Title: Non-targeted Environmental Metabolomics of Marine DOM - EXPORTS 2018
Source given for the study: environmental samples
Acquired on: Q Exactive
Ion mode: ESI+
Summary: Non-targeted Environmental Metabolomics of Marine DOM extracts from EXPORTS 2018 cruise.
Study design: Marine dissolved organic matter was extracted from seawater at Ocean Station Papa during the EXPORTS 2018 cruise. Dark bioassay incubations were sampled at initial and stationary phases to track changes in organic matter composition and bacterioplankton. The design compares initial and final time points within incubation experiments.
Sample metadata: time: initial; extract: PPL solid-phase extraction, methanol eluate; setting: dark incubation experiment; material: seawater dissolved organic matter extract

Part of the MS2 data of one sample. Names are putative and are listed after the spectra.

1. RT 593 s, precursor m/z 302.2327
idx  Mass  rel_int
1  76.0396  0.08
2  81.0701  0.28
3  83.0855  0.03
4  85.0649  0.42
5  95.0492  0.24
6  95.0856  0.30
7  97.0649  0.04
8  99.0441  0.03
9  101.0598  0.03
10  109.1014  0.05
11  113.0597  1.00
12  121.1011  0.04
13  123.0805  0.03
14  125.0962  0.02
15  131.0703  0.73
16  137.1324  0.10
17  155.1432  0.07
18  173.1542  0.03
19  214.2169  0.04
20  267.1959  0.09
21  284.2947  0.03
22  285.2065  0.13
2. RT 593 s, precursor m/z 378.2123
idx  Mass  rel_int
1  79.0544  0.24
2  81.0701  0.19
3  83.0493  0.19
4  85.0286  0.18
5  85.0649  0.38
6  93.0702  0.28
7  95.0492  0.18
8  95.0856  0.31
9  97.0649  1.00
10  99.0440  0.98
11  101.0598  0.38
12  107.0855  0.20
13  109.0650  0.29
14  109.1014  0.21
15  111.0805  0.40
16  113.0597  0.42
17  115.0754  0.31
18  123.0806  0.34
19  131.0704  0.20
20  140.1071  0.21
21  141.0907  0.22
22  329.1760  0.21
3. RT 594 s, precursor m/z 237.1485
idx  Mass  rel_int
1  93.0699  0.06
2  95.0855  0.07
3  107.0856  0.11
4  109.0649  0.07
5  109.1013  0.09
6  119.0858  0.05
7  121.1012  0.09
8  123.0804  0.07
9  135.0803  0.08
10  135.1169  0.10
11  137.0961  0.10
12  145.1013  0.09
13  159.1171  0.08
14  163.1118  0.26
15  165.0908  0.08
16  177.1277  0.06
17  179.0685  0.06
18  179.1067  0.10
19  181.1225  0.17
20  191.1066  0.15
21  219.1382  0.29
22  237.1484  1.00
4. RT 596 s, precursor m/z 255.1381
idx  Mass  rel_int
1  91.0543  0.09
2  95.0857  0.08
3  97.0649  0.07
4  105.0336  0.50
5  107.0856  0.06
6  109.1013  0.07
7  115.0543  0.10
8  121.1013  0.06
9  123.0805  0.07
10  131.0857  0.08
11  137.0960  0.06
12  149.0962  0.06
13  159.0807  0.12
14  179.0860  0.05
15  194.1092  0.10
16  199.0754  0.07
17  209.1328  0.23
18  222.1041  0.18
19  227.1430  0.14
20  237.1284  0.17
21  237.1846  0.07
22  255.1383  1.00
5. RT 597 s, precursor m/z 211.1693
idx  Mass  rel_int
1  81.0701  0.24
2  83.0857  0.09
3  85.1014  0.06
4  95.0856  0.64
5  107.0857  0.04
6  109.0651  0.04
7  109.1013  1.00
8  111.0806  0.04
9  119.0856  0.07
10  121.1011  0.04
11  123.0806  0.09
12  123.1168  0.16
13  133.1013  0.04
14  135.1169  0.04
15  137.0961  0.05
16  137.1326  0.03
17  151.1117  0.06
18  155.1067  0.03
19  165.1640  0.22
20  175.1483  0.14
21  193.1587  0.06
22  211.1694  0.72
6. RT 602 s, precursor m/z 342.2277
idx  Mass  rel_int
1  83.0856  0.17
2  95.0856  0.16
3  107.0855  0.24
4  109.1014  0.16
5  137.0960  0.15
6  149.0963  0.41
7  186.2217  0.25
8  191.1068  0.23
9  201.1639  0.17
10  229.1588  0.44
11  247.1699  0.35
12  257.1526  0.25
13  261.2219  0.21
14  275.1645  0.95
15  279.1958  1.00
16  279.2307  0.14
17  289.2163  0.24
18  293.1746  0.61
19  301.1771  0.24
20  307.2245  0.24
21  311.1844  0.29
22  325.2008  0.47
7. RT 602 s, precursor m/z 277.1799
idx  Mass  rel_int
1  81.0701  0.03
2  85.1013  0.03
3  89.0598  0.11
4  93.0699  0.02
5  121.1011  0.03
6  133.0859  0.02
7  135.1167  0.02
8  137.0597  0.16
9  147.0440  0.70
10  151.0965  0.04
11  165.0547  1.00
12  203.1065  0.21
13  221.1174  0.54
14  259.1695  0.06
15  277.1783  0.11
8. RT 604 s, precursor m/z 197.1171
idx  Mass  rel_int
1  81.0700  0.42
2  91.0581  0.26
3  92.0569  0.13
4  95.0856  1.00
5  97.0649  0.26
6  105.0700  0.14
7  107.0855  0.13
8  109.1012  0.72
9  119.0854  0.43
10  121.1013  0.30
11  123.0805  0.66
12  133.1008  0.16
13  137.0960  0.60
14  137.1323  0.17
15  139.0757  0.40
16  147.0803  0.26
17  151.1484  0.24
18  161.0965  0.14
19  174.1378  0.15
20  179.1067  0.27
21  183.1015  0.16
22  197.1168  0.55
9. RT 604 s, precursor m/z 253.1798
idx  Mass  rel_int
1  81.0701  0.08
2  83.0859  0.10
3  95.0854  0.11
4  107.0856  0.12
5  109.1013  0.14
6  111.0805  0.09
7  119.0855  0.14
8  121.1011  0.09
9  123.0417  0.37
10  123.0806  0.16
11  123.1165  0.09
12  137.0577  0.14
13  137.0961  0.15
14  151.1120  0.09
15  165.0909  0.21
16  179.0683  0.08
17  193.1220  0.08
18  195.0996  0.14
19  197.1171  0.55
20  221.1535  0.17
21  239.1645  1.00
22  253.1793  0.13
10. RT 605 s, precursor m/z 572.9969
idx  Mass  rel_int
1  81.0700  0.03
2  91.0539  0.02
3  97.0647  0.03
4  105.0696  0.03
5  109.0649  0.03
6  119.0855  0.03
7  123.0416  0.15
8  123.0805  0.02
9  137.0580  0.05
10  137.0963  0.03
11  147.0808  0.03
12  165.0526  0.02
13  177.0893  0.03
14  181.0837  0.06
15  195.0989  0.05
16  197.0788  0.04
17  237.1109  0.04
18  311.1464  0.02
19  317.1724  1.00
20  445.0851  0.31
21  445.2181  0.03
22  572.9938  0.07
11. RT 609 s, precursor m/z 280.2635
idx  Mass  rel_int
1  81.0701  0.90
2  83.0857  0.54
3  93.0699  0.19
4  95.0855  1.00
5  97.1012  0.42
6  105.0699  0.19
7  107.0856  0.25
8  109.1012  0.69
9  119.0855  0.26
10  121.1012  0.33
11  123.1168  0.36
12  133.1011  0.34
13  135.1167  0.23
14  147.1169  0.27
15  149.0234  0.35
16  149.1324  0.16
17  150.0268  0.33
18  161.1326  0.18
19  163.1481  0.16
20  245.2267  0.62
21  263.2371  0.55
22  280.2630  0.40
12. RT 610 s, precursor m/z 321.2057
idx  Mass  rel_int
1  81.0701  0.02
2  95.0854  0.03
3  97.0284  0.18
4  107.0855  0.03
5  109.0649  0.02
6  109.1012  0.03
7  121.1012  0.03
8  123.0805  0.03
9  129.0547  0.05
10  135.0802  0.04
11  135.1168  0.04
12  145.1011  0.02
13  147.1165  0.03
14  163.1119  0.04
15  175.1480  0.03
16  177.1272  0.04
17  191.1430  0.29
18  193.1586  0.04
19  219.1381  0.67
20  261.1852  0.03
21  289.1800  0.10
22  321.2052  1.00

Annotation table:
1 (302.2327): Ion formula C16H32NO4+; adduct and structure open.
Peak assignments: 285.2065: C16H29O4+ (loss of NH3) | 267.1959: C16H27O3+ (loss of H2O + NH3) | 214.2169: C13H28NO+ (loss of C3H4O3) | 155.1432: C10H19O+ (loss of C6H13NO3) | 137.1324: C10H17+ (loss of C6H15NO4) | 131.0703: C6H11O3+ (loss of C10H21NO) | 121.1011: C9H13+ (loss of C7H19NO4) | 113.0597: C6H9O2+ (loss of C10H23NO2) | 109.1014: C8H13+ (loss of C8H19NO4) | 97.0649: C6H9O+ | 95.0856: C7H11+ | 95.0492: C6H7O+ | 85.0649: C5H9O+ | 81.0701: C6H9+
2 (378.2123): Ion formula C17H32NO8+; adduct and structure open. Confidence 0.95.
Peak assignments: 141.0907: C8H13O2+ | 131.0704: C6H11O3+ | 115.0754: C6H11O2+ | 113.0597: C6H9O2+ | 111.0805: C7H11O+ | 109.1014: C8H13+ | 109.0650: C7H9O+ | 107.0855: C8H11+ | 101.0598: C5H9O2+ | 99.0440: C5H7O2+ | 97.0649: C6H9O+ | 95.0856: C7H11+ | 95.0492: C6H7O+ | 93.0702: C7H9+ | 85.0649: C5H9O+ | 85.0286: C4H5O2+ | 83.0493: C5H7O+ | 81.0701: C6H9+ | 79.0544: C6H7+
3 (237.1485): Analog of Walleminone (C=C1CC(O)C(O)C(C)C(=O)CC2C1CC2(C)C); mass difference -16.0313, -CH4. Formula C14H20O3, [M+H]+. The link is tentative.
Peak assignments: 237.1484: precursor | 219.1382: C14H19O2+ (loss of H2O) | 181.1225: C11H17O2+ (loss of C3H4O) | 179.1067: C11H15O2+ (loss of C3H6O) | 177.1277: C12H17O+ (loss of C2H4O2) | 165.0908: C10H13O2+ (loss of C4H8O) | 163.1118: C11H15O+ (loss of C3H6O2) | 159.1171: C12H15+ (loss of C2H6O3) | 145.1013: C11H13+ (loss of C3H8O3) | 137.0961: C9H13O+ (loss of C5H8O2) | 135.1169: C10H15+ (loss of C4H6O3) | 135.0803: C9H11O+ (loss of C5H10O2) | 121.1012: C9H13+ (loss of C5H8O3) | 119.0858: C9H11+ (loss of C5H10O3) | 109.1013: C8H13+ (loss of C6H8O3) | 109.0649: C7H9O+ (loss of C7H12O2) | 107.0856: C8H11+ (loss of C6H10O3) | 95.0855: C7H11+ (loss of C7H10O3) | 93.0699: C7H9+ (loss of C7H12O3)
4 (255.1381): Ion formula C17H19O2+; adduct and structure open. Confidence 1.00.
Peak assignments: 255.1383: precursor | 237.1284: C17H17O+ (loss of H2O) | 227.1430: C16H19O+ (loss of CO) | 222.1041: C16H14O+• | 209.1328: C16H17+ (loss of CH2O2) | 199.0754: C13H11O2+ (loss of C4H8) | 194.1092: C15H14+• | 179.0860: C14H11+ (loss of C3H8O2) | 159.0807: C11H11O+ (loss of C6H8O) | 149.0962: C10H13O+ (loss of C7H6O) | 137.0960: C9H13O+ (loss of C8H6O) | 131.0857: C10H11+ (loss of C7H8O2) | 121.1013: C9H13+ (loss of C8H6O2) | 115.0543: C9H7+ (loss of C8H12O2) | 109.1013: C8H13+ (loss of C9H6O2) | 107.0856: C8H11+ (loss of C9H8O2) | 105.0336: C7H5O+ (loss of C10H14O) | 97.0649: C6H9O+ (loss of C11H10O) | 95.0857: C7H11+ (loss of C10H8O2) | 91.0543: C7H7+ (loss of C10H12O2)
5 (211.1693): Ion formula C13H23O2+; adduct and structure open.
Peak assignments: 211.1694: precursor | 193.1587: C13H21O+ (loss of H2O) | 175.1483: C13H19+ (loss of 2 H2O) | 165.1640: C12H21+ (loss of CH2O2) | 151.1117: C10H15O+ (loss of C3H8O) | 137.0961: C9H13O+ (loss of C4H10O) | 135.1169: C10H15+ (loss of C3H8O2) | 133.1013: C10H13+ (loss of C3H10O2) | 123.1168: C9H15+ (loss of C4H8O2) | 121.1011: C9H13+ (loss of C4H10O2) | 109.1013: C8H13+ (loss of C5H10O2) | 109.0651: C7H9O+ (loss of C6H14O) | 107.0857: C8H11+ (loss of C5H12O2) | 95.0856: C7H11+ (loss of C6H12O2) | 85.1014: C6H13+ (loss of C7H10O2) | 83.0857: C6H11+ (loss of C7H12O2) | 81.0701: C6H9+ (loss of C7H14O2)
6 (342.2277): Ion formula C18H32NO5+; adduct and structure open.
Peak assignments: 325.2008: C18H29O5+ (loss of NH3) | 293.1746: C17H25O4+ (loss of CH7NO) | 279.1958: C17H27O3+ (loss of CH5NO2) | 275.1645: C17H23O3+ (loss of CH9NO2) | 247.1699: C16H23O2+ (loss of C2H9NO3) | 229.1588: C16H21O+ (loss of C2H11NO4) | 201.1639: C15H21+ (loss of C3H11NO5) | 186.2217: C12H28N+ (loss of C6H4O5) | 149.0963: C10H13O+ (loss of C8H19NO4) | 137.0960: C9H13O+ | 109.1014: C8H13+ | 107.0855: C8H11+ | 95.0856: C7H11+ | 83.0856: C6H11+
7 (277.1799): Ion formula C17H25O3+; adduct and structure open. Confidence 1.00.
Peak assignments: 277.1783: precursor | 259.1695: C17H23O2+ (loss of H2O) | 221.1174: C13H17O3+ (loss of C4H8) | 203.1065: C13H15O2+ (loss of C4H10O) | 165.0547: C9H9O3+ (loss of C8H16) | 147.0440: C9H7O2+ (loss of C8H18O) | 137.0597: C8H9O2+ (loss of C9H16O)
8 (197.1171): Ion formula C11H17O3+; adduct and structure open.
Peak assignments: 197.1168: precursor | 183.1015: C10H15O3+ (loss of CH2) | 179.1067: C11H15O2+ (loss of H2O) | 161.0965: C11H13O+ (loss of 2 H2O) | 147.0803: C10H11O+ (loss of CH6O2) | 139.0757: C8H11O2+ (loss of C3H6O) | 137.0960: C9H13O+ (loss of C2H4O2) | 133.1008: C10H13+ (loss of CH2O2 + H2O) | 121.1013: C9H13+ (loss of C2H4O3) | 119.0854: C9H11+ (loss of C2H6O3) | 109.1012: C8H13+ (loss of C3H4O3) | 107.0855: C8H11+ (loss of C3H6O3) | 105.0700: C8H9+ (loss of C3H8O3) | 97.0649: C6H9O+ (loss of C5H8O2) | 95.0856: C7H11+ (loss of C4H6O3) | 81.0700: C6H9+ (loss of C5H8O3)
9 (253.1798): C15H25O3+; most likely C15H24O3 as [M+H]+. No structure assigned. Confidence 0.95.
Peak assignments: 253.1793: precursor | 239.1645: C14H23O3+ (loss of CH2) | 221.1535: C14H21O2+ (loss of CH4O) | 197.1171: C11H17O3+ (loss of C4H8) | 193.1220: C12H17O2+ (loss of C3H8O) | 165.0909: C10H13O2+ (loss of C5H12O) | 151.1120: C10H15O+ (loss of C5H10O2) | 137.0961: C9H13O+ (loss of C6H12O2) | 123.1165: C9H15+ (loss of C6H10O3) | 121.1011: C9H13+ (loss of C6H12O3) | 119.0855: C9H11+ (loss of C6H14O3) | 111.0805: C7H11O+ (loss of C8H14O2) | 109.1013: C8H13+ (loss of C7H12O3) | 107.0856: C8H11+ (loss of C7H14O3) | 95.0854: C7H11+ (loss of C8H14O3) | 83.0859: C6H11+ (loss of C9H14O3) | 81.0701: C6H9+ (loss of C9H16O3)
10 (572.9969): Unassigned.
11 (280.2635): Ion formula C18H34NO+; adduct and structure open.
Peak assignments: 280.2630: precursor | 263.2371: C18H31O+ (loss of NH3) | 245.2267: C18H29+ (loss of H2O + NH3) | 163.1481: C12H19+ (loss of C6H15NO) | 149.1324: C11H17+ (loss of C7H17NO) | 147.1169: C11H15+ (loss of C7H19NO) | 135.1167: C10H15+ (loss of C8H19NO) | 133.1011: C10H13+ (loss of C8H21NO) | 123.1168: C9H15+ (loss of C9H19NO) | 121.1012: C9H13+ (loss of C9H21NO) | 119.0855: C9H11+ (loss of C9H23NO) | 109.1012: C8H13+ (loss of C10H21NO) | 107.0856: C8H11+ (loss of C10H23NO) | 105.0699: C8H9+ (loss of C10H25NO) | 97.1012: C7H13+ (loss of C11H21NO) | 95.0855: C7H11+ (loss of C11H23NO) | 93.0699: C7H9+ (loss of C11H25NO) | 83.0857: C6H11+ (loss of C12H23NO) | 81.0701: C6H9+ (loss of C12H25NO)
12 (321.2057): C19H29O4+; most likely C19H28O4 as [M+H]+. No structure assigned.
Peak assignments: 321.2052: precursor | 289.1800: C18H25O3+ (loss of CH4O) | 261.1852: C17H25O2+ (loss of C2H4O2) | 219.1381: C14H19O2+ (loss of C5H10O2) | 193.1586: C13H21O+ (loss of C6H8O3) | 191.1430: C13H19O+ (loss of C6H10O3) | 177.1272: C12H17O+ (loss of C7H12O3) | 175.1480: C13H19+ (loss of C6H10O4) | 163.1119: C11H15O+ (loss of C8H14O3) | 135.1168: C10H15+ (loss of C9H14O4) | 135.0802: C9H11O+ (loss of C10H18O3) | 129.0547: C6H9O3+ (loss of C13H20O) | 121.1012: C9H13+ | 107.0855: C8H11+ | 97.0284: C5H5O2+ | 95.0854: C7H11+
